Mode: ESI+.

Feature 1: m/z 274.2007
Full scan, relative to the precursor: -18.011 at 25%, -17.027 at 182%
57.0709: 21.6 C4H9+
69.0707: 20.6 C5H9+
70.0373: 55.2
83.0862: 27.8 C6H11+ (loss of C8H17NO4)
95.0863: 35.0 C7H11+ (loss of C7H17NO4)
97.1017: 26.2 C7H13+ (loss of C7H15NO4)
109.1025: 40.9 C8H13+ (loss of C6H15NO4)
133.1011: 19.0 C10H13+ (loss of C4H15NO4)
175.1488: 100.0 C13H19+ (loss of CH9NO4)
193.1592: 95.8 C13H21O+ (loss of CH7NO3)
211.1681: 56.7
228.1967: 33.9 C13H26NO2+ (loss of CH2O2)
229.1807: 37.0 C13H25O3+ (loss of CH3NO)
242.1947: 17.4
-> Ion formula C14H28NO4+; adduct and structure open. Confidence 1.00. Elutes at 12.2 min. Collision energy 30.

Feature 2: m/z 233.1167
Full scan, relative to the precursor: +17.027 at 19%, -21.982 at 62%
69.0344: 13.9 C4H5O+ (loss of C10H12O2)
121.0291: 3.1
135.1176: 2.7
149.0595: 86.9 C9H9O2+ (loss of C5H8O)
150.0639: 2.6
171.1027: 2.0
174.1290: 4.1
177.0909: 2.6
205.1228: 100.0 C13H17O2+ (loss of CO)
206.1269: 4.0
217.1426: 4.7
233.1171: 29.8 C14H17O3+ precursor
-> Ion formula C14H17O3+; adduct and structure open. Likely class: Organooxygen compounds. Confidence 1.00. Elutes at 12.3 min. Collision energy 30.

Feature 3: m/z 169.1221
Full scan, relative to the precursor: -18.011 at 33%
67.0552: 34.3 C5H7+ (loss of C5H10O2)
69.0708: 22.8 C5H9+ (loss of C5H8O2)
81.0707: 100.0 C6H9+ (loss of C4H8O2)
92.0504: 20.1
95.0865: 17.3 C7H11+ (loss of C3H6O2)
99.0444: 33.7 C5H7O2+ (loss of C5H10)
107.0859: 20.2 C8H11+ (loss of C2H6O2)
108.9598: 35.1
109.0658: 82.9 C7H9O+ (loss of C3H8O)
123.1166: 81.2 C9H15+ (loss of CH2O2)
126.1275: 39.2
133.1009: 21.0 C10H13+ (loss of 2 H2O)
151.1118: 33.3 C10H15O+ (loss of H2O)
169.1225: 67.0 C10H17O2+ precursor
-> Ion formula C10H17O2+; adduct and structure open. Confidence 1.00. Elutes at 12.4 min. Collision energy 30.

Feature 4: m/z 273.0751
81.0707: 3.4
83.0862: 3.7
95.0863: 3.5
111.0444: 4.8 C6H7O2+ (loss of C9H6O3)
121.0291: 4.5 C7H5O2+ (loss of C8H8O3)
123.1179: 4.0
161.0967: 5.2
165.0184: 3.8
179.0334: 3.6
237.1867: 3.9
241.0508: 44.9 C14H9O4+ (loss of CH4O)
259.0603: 100.0 C14H11O5+ (loss of CH2)
260.0642: 6.5
273.0748: 23.8 C15H13O5+ precursor
-> Ion C15H13O5+, likely [M+H]+ of C15H12O5; structure open. Likely class: Benzene and substituted derivatives. Confidence 0.99. Elutes at 12.5 min. Collision energy 30.
Possible structures for C15H12O5 [M+H]+ (probability): methyl 2-hydroxy-5-(2-hydroxybenzoyl)benzoate, COC(=O)c1cc(C(=O)c2ccccc2O)ccc1O 0.18; not listed 0.82

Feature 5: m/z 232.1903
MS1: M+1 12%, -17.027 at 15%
55.0551: 28.5 C4H7+ (loss of C8H19NO3)
57.0709: 28.2 C4H9+ (loss of C8H17NO3)
69.0707: 100.0 C5H9+ (loss of C7H17NO3)
72.0452: 29.3 C3H6NO+ (loss of C9H20O2)
81.0707: 42.6 C6H9+ (loss of C6H17NO3)
83.0861: 95.1 C6H11+ (loss of C6H15NO3)
86.0606: 23.8 C4H8NO+ (loss of C8H18O2)
93.0708: 25.0 C7H9+ (loss of C5H17NO3)
95.0862: 53.5 C7H11+ (loss of C5H15NO3)
97.0653: 33.6 C6H9O+ (loss of C6H17NO2)
100.0760: 26.8 C5H10NO+ (loss of C7H16O2)
109.1012: 24.2 C8H13+ (loss of C4H13NO3)
111.0808: 22.8 C7H11O+ (loss of C5H15NO2)
232.1880: 23.5
-> Ion formula C12H26NO3+; adduct and structure open. Confidence 0.91. Elutes at 12.5 min. Collision energy 30.

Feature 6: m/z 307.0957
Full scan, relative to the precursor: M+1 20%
70.0345: 2.1
121.0290: 100.0 C7H5O2+ (loss of C12H10O2)
122.0316: 3.0
213.0553: 40.6 C13H9O3+ (loss of C6H6O)
214.0590: 2.5
235.1317: 57.3
236.1365: 3.6
307.0968: 85.4 C19H15O4+ precursor
-> Ion C19H15O4+, likely [M+H]+ of C19H14O4; structure open. Likely class: Benzene and substituted derivatives. Confidence 0.98. Elutes at 12.6 min. Collision energy 30.
Possible structures for C19H14O4 [M+H]+ (probability): O=C(c1ccc(O)cc1)c1ccc(O)cc1-c1ccc(O)cc1 0.11; [4-(4-hydroxyphenoxy)phenyl]-(4-hydroxyphenyl)methanone, O=C(c1ccc(O)cc1)c1ccc(Oc2ccc(O)cc2)cc1 0.04; O=C(c1ccc(O)cc1)c1ccc(O)c(-c2ccc(O)cc2)c1 0.03; not listed 0.82

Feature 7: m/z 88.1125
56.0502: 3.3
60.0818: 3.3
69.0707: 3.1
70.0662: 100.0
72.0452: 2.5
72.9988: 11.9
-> Unknown. Elutes at 12.6 min. Collision energy 30.

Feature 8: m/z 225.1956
57.0710: 29.1 C4H9+ (loss of C9H16N2O)
81.0709: 9.0 C6H9+ (loss of C7H16N2O)
95.0863: 7.9 C7H11+ (loss of C6H14N2O)
107.0859: 7.5 C8H11+ (loss of C5H14N2O)
110.0971: 5.1 C7H12N+ (loss of C6H13NO)
121.1011: 6.8 C9H13+ (loss of C4H12N2O)
124.1127: 12.6 C8H14N+ (loss of C5H11NO)
138.1284: 6.1 C9H16N+ (loss of C4H9NO)
163.1488: 10.2 C12H19+ (loss of CH6N2O)
180.1752: 100.0 C12H22N+ (loss of CH3NO)
181.1792: 4.8
190.1598: 5.2 C13H20N+ (loss of H2O + NH3)
208.1684: 9.8
225.1981: 12.2 C13H25N2O+ precursor
-> Ion formula C13H25N2O+; adduct and structure open. Confidence 0.99. Elutes at 12.7 min. Collision energy 30.

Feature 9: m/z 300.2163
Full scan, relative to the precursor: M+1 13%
57.0709: 81.4 C4H9+
58.0659: 100.0
71.0863: 31.9 C5H11+
81.0707: 36.9 C6H9+
83.0862: 54.8 C6H11+
89.0605: 93.2
97.1017: 46.2 C7H13+
107.0859: 37.1 C8H11+ (loss of C8H19NO4)
109.1014: 66.8 C8H13+ (loss of C8H17NO4)
123.0804: 43.1 C8H11O+ (loss of C8H19NO3)
133.0866: 65.6
140.1441: 36.6
178.0560: 26.8
236.1369: 73.2
-> Ion formula C16H30NO4+; adduct and structure open. Confidence 0.97. Elutes at 12.7 min. Collision energy 30.

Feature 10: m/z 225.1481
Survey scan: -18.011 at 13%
57.0708: 100.0 C4H9+ (loss of C9H12O3)
58.0664: 4.3
69.0707: 4.8 C5H9+ (loss of C8H12O3)
81.0707: 5.9 C6H9+ (loss of C7H12O3)
83.0862: 5.3 C6H11+ (loss of C7H10O3)
95.0863: 8.2 C7H11+ (loss of C6H10O3)
109.1025: 7.0 C8H13+ (loss of C5H8O3)
121.1023: 4.4 C9H13+ (loss of C4H8O3)
138.1284: 4.8
149.1337: 5.8 C11H17+ (loss of C2H4O3)
163.1485: 6.2 C12H19+ (loss of CH2O3)
165.0546: 6.8
180.1743: 46.0
207.1740: 14.1
-> Ion C13H21O3+, likely [M+H]+ of C13H20O3; structure open. Confidence 0.91. Elutes at 12.7 min. Collision energy 30.

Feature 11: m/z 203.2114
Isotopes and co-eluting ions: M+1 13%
69.0707: 5.2 C5H9+ (loss of C6H18N2O)
83.0862: 9.4 C6H11+ (loss of C5H16N2O)
95.0169: 8.6
109.0658: 4.4
111.0810: 4.6 C7H11O+ (loss of C4H16N2)
121.1011: 5.0
125.0966: 5.3
126.0563: 5.0
151.0785: 4.9
158.1548: 100.0 C9H20NO+ (loss of C2H7N)
159.1576: 4.9
161.0967: 6.5
185.0951: 6.6
189.1121: 4.9
-> Ion formula C11H27N2O+; adduct and structure open. Confidence 0.94. Elutes at 12.8 min. Collision energy 30.

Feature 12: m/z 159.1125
57.0709: 22.6 C4H9+ (loss of C3H6N2O2)
72.0453: 16.1 C3H6NO+ (loss of C4H9NO)
102.0924: 100.0 C5H12NO+ (loss of C2H3NO)
103.0955: 10.1
114.0552: 6.1 C5H8NO2+ (loss of C2H7N)
116.1078: 3.8
-> Ion C7H15N2O2+, likely [M+H]+ of C7H14N2O2; structure open. Confidence 0.92. Elutes at 12.8 min. Collision energy 30.

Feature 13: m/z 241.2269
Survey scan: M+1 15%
57.0709: 7.7 C4H9+ (loss of C10H20N2O)
61.0406: 15.1
69.0707: 13.5 C5H9+ (loss of C9H20N2O)
73.0402: 100.0 C2H5N2O+ (loss of C12H24)
81.0707: 9.7 C6H9+ (loss of C8H20N2O)
83.0862: 12.3 C6H11+ (loss of C8H18N2O)
95.0864: 8.9 C7H11+ (loss of C7H18N2O)
97.1016: 12.5 C7H13+ (loss of C7H16N2O)
111.1176: 8.0 C8H15+ (loss of C6H14N2O)
163.1485: 8.6 C12H19+ (loss of C2H10N2O)
180.1749: 39.6 C12H22N+ (loss of C2H7NO)
181.1791: 9.4
226.1800: 11.3
241.2288: 51.5 C14H29N2O+ precursor
-> Tentative composition C14H29N2O+. Confidence 0.76. Elutes at 12.8 min. Collision energy 30.

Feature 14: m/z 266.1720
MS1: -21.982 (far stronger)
57.0705: 3.7 C4H9+
67.0547: 2.6 C5H7+ (loss of C8H18NNaO3)
72.0452: 3.9 C3H6NO+ (loss of C10H19NaO2)
81.0707: 4.0 C6H9+ (loss of C7H16NNaO3)
83.0862: 2.1 C6H11+ (loss of C7H14NNaO3)
95.0863: 6.2 C7H11+ (loss of C6H14NNaO3)
100.0763: 14.0 C5H10NO+ (loss of C8H15NaO2)
101.0796: 2.2
109.1014: 4.7 C8H13+ (loss of C5H12NNaO3)
113.0602: 2.2 C6H9O2+ (loss of C7H16NNaO)
123.0804: 4.2 C8H11O+ (loss of C5H14NNaO2)
133.1011: 2.7 C10H13+ (loss of C3H12NNaO3)
135.1176: 2.0 C10H15+ (loss of C3H10NNaO3)
266.1721: 100.0 C13H25NNaO3+ precursor
-> Ion formula C13H25NNaO3+; adduct and structure open. This ion alone may not settle the call. Confidence 0.97. Elutes at 12.8 min. Collision energy 30.

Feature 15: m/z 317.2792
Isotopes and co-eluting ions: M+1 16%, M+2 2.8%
74.0971: 100.0 C4H12N+
75.1005: 2.3
-> Tentative composition C17H37N2O3+. Confidence 0.65. Elutes at 12.9 min. Collision energy 30.

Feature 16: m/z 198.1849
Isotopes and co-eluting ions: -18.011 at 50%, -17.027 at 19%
69.0708: 16.9 C5H9+ (loss of C7H15NO)
81.0708: 17.9 C6H9+ (loss of C6H15NO)
83.0862: 48.3 C6H11+ (loss of C6H13NO)
95.0863: 14.7 C7H11+ (loss of C5H13NO)
97.1017: 33.8 C7H13+ (loss of C5H11NO)
100.0761: 20.7 C5H10NO+ (loss of C7H14)
107.0859: 17.9 C8H11+ (loss of C4H13NO)
111.0809: 13.5 C7H11O+ (loss of C5H13N)
114.0923: 17.5 C6H12NO+ (loss of C6H12)
121.1011: 14.9 C9H13+ (loss of C3H11NO)
128.1078: 12.7 C7H14NO+ (loss of C5H10)
163.1485: 69.6 C12H19+ (loss of H2O + NH3)
181.1583: 49.6
198.1848: 100.0 C12H24NO+ precursor
-> Ion formula C12H24NO+; adduct and structure open. Confidence 1.00. Elutes at 12.9 min. Collision energy 30.

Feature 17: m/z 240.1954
73.0407: 9.1
81.0706: 7.3 C6H9+ (loss of C8H17NO2)
95.0862: 6.0 C7H11+ (loss of C7H15NO2)
107.0858: 5.3 C8H11+ (loss of C6H15NO2)
110.0970: 7.2 C7H12N+ (loss of C7H14O2)
121.1010: 5.1 C9H13+ (loss of C5H13NO2)
124.1123: 11.2 C8H14N+ (loss of C6H12O2)
138.1282: 8.3 C9H16N+ (loss of C5H10O2)
163.1483: 12.5 C12H19+ (loss of C2H7NO2)
180.1748: 100.0 C12H22N+ (loss of C2H4O2)
181.1789: 5.7
190.1596: 4.9 C13H20N+ (loss of CH6O2)
208.1710: 5.6 C13H22NO+ (loss of CH4O)
226.1796: 32.2
-> Ion formula C14H26NO2+; adduct and structure open. Confidence 0.99. Elutes at 12.9 min. Collision energy 30.

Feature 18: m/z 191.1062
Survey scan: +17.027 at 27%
57.0709: 30.0 C4H9+ (loss of C8H6O2)
59.0499: 54.1 C3H7O+ (loss of C9H8O)
84.9606: 27.0
91.0550: 20.4 C7H7+ (loss of C5H8O2)
93.0376: 14.1
113.9639: 29.3
127.9572: 20.3
128.9509: 31.1
145.1011: 100.0 C11H13+ (loss of CH2O2)
145.9666: 33.3
148.1128: 18.9
158.1551: 23.9
163.9778: 14.8
173.0963: 59.4 C12H13O+ (loss of H2O)
-> Ion formula C12H15O2+; adduct and structure open. Confidence 0.99. Elutes at 12.9 min. Collision energy 30.
Possible structures for C12H14O2 [M+H]+ (probability): Butylphthalide, CCCCC1OC(=O)c2ccccc21 0.26; not listed 0.74

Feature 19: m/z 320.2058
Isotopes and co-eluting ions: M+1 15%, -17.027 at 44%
58.0660: 100.0
69.0702: 8.3 C5H9+
74.0971: 9.6
97.0654: 10.1 C6H9O+
99.0808: 11.1 C6H11O+
101.0603: 27.8 C5H9O2+
111.0444: 67.0 C6H7O2+
121.1023: 9.9 C9H13+ (loss of C6H17NO6)
129.0550: 67.0 C6H9O3+ (loss of C9H21NO3)
139.1111: 64.9
140.1440: 43.1
147.0653: 10.2 C6H11O4+ (loss of C9H19NO2)
157.1220: 48.8 C9H17O2+ (loss of C6H13NO4)
267.1592: 24.9 C15H23O4+ (loss of 2 H2O + NH3)
-> Ion formula C15H30NO6+; adduct and structure open. Confidence 0.99. Elutes at 13.0 min. Collision energy 30.

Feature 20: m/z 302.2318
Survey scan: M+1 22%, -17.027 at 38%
70.0032: 57.9
95.0863: 27.3 C7H11+
109.1014: 40.4 C8H13+ (loss of C8H19NO4)
111.0807: 54.0 C7H11O+ (loss of C9H21NO3)
121.1011: 38.7 C9H13+ (loss of C7H19NO4)
123.1166: 24.3 C9H15+ (loss of C7H17NO4)
142.1223: 25.7
159.1500: 28.5
203.1812: 100.0 C15H23+ (loss of CH9NO4)
221.1888: 62.1
226.1799: 62.2
249.1848: 32.1
267.1965: 32.6 C16H27O3+ (loss of H2O + NH3)
275.1753: 34.6
-> Ion formula C16H32NO4+; adduct and structure open. Confidence 0.93. Elutes at 13.1 min. Collision energy 30.

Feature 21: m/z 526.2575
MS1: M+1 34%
58.0659: 4.3 C3H8N+
76.0225: 5.9 C2H6NS+
162.0218: 11.6
179.0490: 36.7
219.1746: 100.0 C15H23O+
220.1785: 7.2
233.0596: 10.9 C8H13N2O4S+
245.0583: 3.1
308.0886: 13.3 C13H14N3O6+
338.8815: 2.7
508.3095: 3.1
-> Ion C25H40N3O7S+, likely [M+H]+ of C25H39N3O7S; structure open. Likely class: Carboxylic acids and derivatives. Confidence 0.95. Elutes at 13.1 min. Collision energy 30.
Possible structures for C25H39N3O7S [M+H]+ (probability): CC(C)(C)c1cc(CSCC(NC(=O)CCC(N)C(=O)O)C(=O)NCC(=O)O)cc(C(C)(C)C)c1O 0.30; not listed 0.70

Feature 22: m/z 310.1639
57.0709: 4.6 C4H9+
69.0707: 5.2 C5H9+
81.0707: 8.8 C6H9+
95.0863: 5.6 C7H11+
97.1017: 3.9
108.0445: 5.1 C6H6NO+
111.1166: 4.7 C8H15+ (loss of C8H9NO5)
121.1011: 8.0 C9H13+ (loss of C7H11NO5)
136.0398: 28.2 C7H6NO2+ (loss of C9H18O3)
139.1110: 32.2
154.0504: 100.0 C7H8NO3+ (loss of C9H16O2)
157.1225: 8.6 C9H17O2+ (loss of C7H7NO3)
264.8754: 4.8
281.9164: 5.4
-> Ion formula C16H24NO5+; adduct and structure open. Likely class: Benzene and substituted derivatives. Confidence 0.95. Elutes at 13.2 min. Collision energy 30.

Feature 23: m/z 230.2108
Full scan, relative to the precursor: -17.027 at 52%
57.0709: 44.1 C4H9+ (loss of C9H19NO2)
69.0708: 57.6 C5H9+ (loss of C8H19NO2)
81.0707: 61.4 C6H9+ (loss of C7H19NO2)
83.0862: 48.6 C6H11+ (loss of C7H17NO2)
95.0863: 81.7 C7H11+ (loss of C6H17NO2)
97.1017: 49.9 C7H13+ (loss of C6H15NO2)
107.0859: 29.9 C8H11+ (loss of C5H17NO2)
109.1014: 51.2 C8H13+ (loss of C5H15NO2)
111.1177: 27.8 C8H15+ (loss of C5H13NO2)
121.1011: 39.6 C9H13+ (loss of C4H15NO2)
135.1174: 86.7 C10H15+ (loss of C3H13NO2)
177.1648: 100.0 C13H21+ (loss of 2 H2O + NH3)
195.1739: 28.5
212.1648: 70.2
-> Ion formula C13H28NO2+; adduct and structure open. Confidence 1.00. Elutes at 13.2 min. Collision energy 30.

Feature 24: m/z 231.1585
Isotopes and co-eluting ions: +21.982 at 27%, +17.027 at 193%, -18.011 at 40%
69.0707: 19.3 C5H9+ (loss of C7H14O4)
81.0706: 19.3 C6H9+ (loss of C6H14O4)
83.0861: 31.1 C6H11+ (loss of C6H12O4)
95.0861: 14.7 C7H11+ (loss of C5H12O4)
97.0653: 19.8 C6H9O+ (loss of C6H14O3)
107.0860: 14.4 C8H11+ (loss of C4H12O4)
109.1016: 15.1 C8H13+ (loss of C4H10O4)
111.0807: 16.7 C7H11O+ (loss of C5H12O3)
135.1174: 15.0 C10H15+ (loss of C2H8O4)
149.1335: 100.0 C11H17+ (loss of CH6O4)
159.1172: 19.7 C12H15+ (loss of H8O4)
167.1435: 57.8 C11H19O+ (loss of CH2O2 + H2O)
195.1372: 20.5
231.1613: 34.1 C12H23O4+ precursor
-> Putatively Dodecanedioic acid (C12H22O4, [M+H]+): O=C(O)CCCCCCCCCCC(=O)O Chain, branch and double-bond positions are not determined. Elutes at 13.3 min. Collision energy 30.

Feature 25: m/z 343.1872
55.0552: 28.0 C4H7+
57.0709: 100.0 C4H9+
59.0502: 13.4 C3H7O+
83.0860: 38.9 C6H11+
89.0605: 22.0 C4H9O2+
95.0863: 14.0 C7H11+
98.9846: 62.2 H4O4P+
101.0968: 51.6 C6H13O+
109.1014: 13.5 C8H13+
124.9998: 15.7 C2H6O4P+
133.0865: 12.8 C6H13O3+
143.0100: 55.6 C2H8O5P+
199.0743: 13.7 C6H16O5P+ (loss of C8H16O2)
243.0981: 13.4
-> Ion C14H32O7P+, likely [M+H]+ of C14H31O7P; structure open. Likely class: Organic phosphoric acids and derivatives. Confidence 0.95. Elutes at 13.3 min. Collision energy 30.
Possible structures for C14H31O7P [M+H]+ (probability): bis(2-butoxyethyl) 2-hydroxyethyl phosphate, CCCCOCCOP(=O)(OCCO)OCCOCCCC 0.30; CCCCOCCOCCOP(=O)(O)OCCOCCCC (in silico) 0.11; not listed 0.59

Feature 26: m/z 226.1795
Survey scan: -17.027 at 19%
57.0706: 12.4
69.0708: 11.9
81.0708: 32.7 C6H9+ (loss of C7H15NO2)
83.0864: 33.1 C6H11+ (loss of C7H13NO2)
95.0863: 26.4 C7H11+ (loss of C6H13NO2)
97.1019: 20.1 C7H13+ (loss of C6H11NO2)
107.0862: 20.9 C8H11+ (loss of C5H13NO2)
121.1010: 19.2 C9H13+ (loss of C4H11NO2)
163.1486: 47.9 C12H19+ (loss of CH5NO2)
173.1335: 12.7 C13H17+ (loss of 2 H2O + NH3)
180.1751: 84.8 C12H22N+ (loss of CH2O2)
181.1583: 19.7
198.1853: 14.5
226.1797: 100.0 C13H24NO2+ precursor
-> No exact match. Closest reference: Brassylic acid, O=C(O)CCCCCCCCCCCC(=O)O ([M+H-H2O]+ 227.1642), shifted by -0.9840 (+HN -O). That gives C13H24NO2+. The link is tentative. Elutes at 13.4 min. Collision energy 30.

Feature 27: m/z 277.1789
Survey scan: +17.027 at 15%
57.0709: 11.6 C4H9+
69.9867: 18.7
81.0707: 4.1 C6H9+ (loss of C11H16O3)
95.0863: 4.7 C7H11+ (loss of C10H14O3)
107.0859: 3.8 C8H11+ (loss of C9H14O3)
115.0753: 3.7 C6H11O2+ (loss of C11H14O)
123.0804: 6.8 C8H11O+ (loss of C9H14O2)
141.0914: 3.4
149.0232: 11.9 C8H5O3+ (loss of C9H20)
175.1117: 3.6
177.1245: 4.5
221.1173: 5.3 C13H17O3+ (loss of C4H8)
235.1694: 90.3 C15H23O2+ (loss of C2H2O)
277.1821: 100.0 C17H25O3+ precursor
-> Ion formula C17H25O3+; adduct and structure open. Confidence 0.99. Elutes at 13.5 min. Collision energy 30.
Possible structures for C17H24O3 [M+H]+ (probability): (2,6-ditert-butyl-4-formylphenyl) acetate, CC(=O)Oc1c(C(C)(C)C)cc(C=O)cc1C(C)(C)C 0.19; (2,4-ditert-butyl-6-formylphenyl) acetate, CC(=O)Oc1c(C=O)cc(C(C)(C)C)cc1C(C)(C)C 0.05; (3,6-ditert-butyl-2-formylphenyl) acetate, CC(=O)Oc1c(C(C)(C)C)ccc(C(C)(C)C)c1C=O 0.05; not listed 0.71

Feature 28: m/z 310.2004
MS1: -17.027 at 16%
57.0709: 36.6 C4H9+
95.0863: 7.6 C7H11+
97.0654: 14.8 C6H9O+
109.1014: 7.6 C8H13+
123.0804: 9.0 C8H11O+ (loss of C9H17NO3)
159.0815: 18.8 C11H11O+ (loss of C6H17NO3)
201.0898: 71.0
202.0946: 7.8
209.1174: 9.2 C12H17O3+ (loss of C5H11NO)
219.1011: 17.2
237.1139: 11.3 C13H17O4+ (loss of C4H11N)
264.8713: 10.4
275.1660: 100.0 C17H23O3+ (loss of H2O + NH3)
276.1651: 11.1
-> Ion C17H28NO4+, likely [M+NH4]+ of C17H24O4; structure open. Confidence 0.95. Elutes at 13.5 min. Collision energy 30.

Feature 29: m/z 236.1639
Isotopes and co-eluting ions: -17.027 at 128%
57.0710: 52.5 C4H9+ (loss of C10H13NO2)
71.0499: 13.7 C4H7O+ (loss of C10H15NO)
86.0971: 15.8
131.0853: 7.6 C10H11+ (loss of C4H11NO2)
135.0804: 20.6 C9H11O+ (loss of C5H11NO)
141.0009: 10.8
149.0958: 76.5 C10H13O+ (loss of C4H9NO)
163.0397: 23.2
173.0963: 9.8 C12H13O+ (loss of C2H9NO)
175.1122: 14.8 C12H15O+ (loss of C2H7NO)
179.0696: 23.7
191.1435: 7.1 C13H19O+ (loss of CH3NO)
201.1279: 16.7 C14H17O+ (loss of H2O + NH3)
219.1379: 100.0 C14H19O2+ (loss of NH3)
-> Ion C14H22NO2+, likely [M+NH4]+ of C14H18O2; structure open. Confidence 0.94. Elutes at 13.5 min. Collision energy 30.

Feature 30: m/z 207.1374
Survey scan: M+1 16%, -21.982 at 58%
57.0707: 43.5 C4H9+ (loss of C9H10O2)
73.0657: 7.0 C4H9O+ (loss of C9H10O)
85.0657: 13.2 C5H9O+ (loss of C8H10O)
95.0494: 6.8 C6H7O+ (loss of C7H12O)
116.0532: 10.9
123.0804: 8.4 C8H11O+ (loss of C5H8O)
135.0803: 11.5 C9H11O+ (loss of C4H8O)
149.0962: 23.3 C10H13O+ (loss of C3H6O)
151.0754: 24.4 C9H11O2+ (loss of C4H8)
161.0965: 16.2 C11H13O+ (loss of C2H6O)
163.1109: 10.8
165.0908: 10.1 C10H13O2+ (loss of C3H6)
189.1269: 9.4
207.1382: 100.0 C13H19O2+ precursor
-> Ion C13H19O2+, likely [M+H]+ of C13H18O2; structure open. Confidence 0.91. Elutes at 13.7 min. Collision energy 30.

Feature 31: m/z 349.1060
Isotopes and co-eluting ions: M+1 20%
57.0709: 2.7
71.0863: 2.3
88.0763: 2.2
95.0863: 2.3
121.0290: 100.0 C7H5O2+
122.0316: 3.4
136.0625: 9.8
169.0850: 2.7
255.0658: 36.7 C15H11O4+ (loss of C6H6O)
256.0694: 3.2
307.0968: 7.2 C19H15O4+ (loss of C2H2O)
331.0960: 19.8
332.0982: 11.9
349.1065: 61.1 C21H17O5+ precursor
-> Ion C21H17O5+, likely [M+H]+ of C21H16O5; structure open. Confidence 0.90. Elutes at 13.7 min. Collision energy 30.

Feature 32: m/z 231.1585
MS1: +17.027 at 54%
58.0664: 20.4
69.0707: 31.3 C5H9+ (loss of C7H14O4)
81.0707: 20.5 C6H9+ (loss of C6H14O4)
83.0862: 22.2 C6H11+ (loss of C6H12O4)
95.0863: 22.3 C7H11+ (loss of C5H12O4)
97.0652: 29.9 C6H9O+ (loss of C6H14O3)
121.1023: 22.3 C9H13+ (loss of C3H10O4)
135.1175: 100.0 C10H15+ (loss of C2H8O4)
139.1113: 23.4 C9H15O+ (loss of C3H8O3)
141.0009: 21.4
153.1281: 81.8 C10H17O+ (loss of C2H6O3)
158.0272: 26.0
163.1129: 19.1 C11H15O+ (loss of CH8O3)
174.1290: 20.4
-> Ion C12H23O4+, likely [M+H]+ of C12H22O4; structure open. Confidence 0.99. Elutes at 13.8 min. Collision energy 30.
Possible structures for C12H22O4 [M+H]+ (probability): Dodecanedioic acid, O=C(O)CCCCCCCCCCC(=O)O 0.28; 11-methoxy-11-oxoundecanoic acid, COC(=O)CCCCCCCCCC(=O)O 0.12; not listed 0.60

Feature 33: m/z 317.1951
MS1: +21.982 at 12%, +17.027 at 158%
69.0705: 11.9 C5H9+
83.0496: 8.9 C5H7O+
95.0862: 8.2 C7H11+
97.0654: 8.7 C6H9O+
101.0603: 62.4 C5H9O2+
111.0443: 100.0 C6H7O2+
129.0551: 78.0 C6H9O3+ (loss of C10H20O3)
135.1176: 42.6 C10H15+ (loss of C6H14O6)
147.0653: 14.4 C6H11O4+ (loss of C10H18O2)
153.1280: 58.1 C10H17O+ (loss of C6H12O5)
171.1385: 19.1 C10H19O2+ (loss of C6H10O4)
274.2744: 8.0
281.2619: 19.6
282.2619: 27.4
-> Ion C16H29O6+, likely [M+H]+ of C16H28O6; structure open. Confidence 0.94. Elutes at 13.8 min. Collision energy 30.

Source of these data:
Source: Homo sapiens
Mass spectrometer: Agilent 6545 QTOF
Preparation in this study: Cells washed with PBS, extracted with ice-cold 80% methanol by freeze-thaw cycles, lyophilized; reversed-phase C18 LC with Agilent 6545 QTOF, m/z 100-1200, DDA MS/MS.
Genotype: control (empty vector)
Strain: MDA-MB-231
Extract: 80% methanol
Material: breast cancer cells
Sample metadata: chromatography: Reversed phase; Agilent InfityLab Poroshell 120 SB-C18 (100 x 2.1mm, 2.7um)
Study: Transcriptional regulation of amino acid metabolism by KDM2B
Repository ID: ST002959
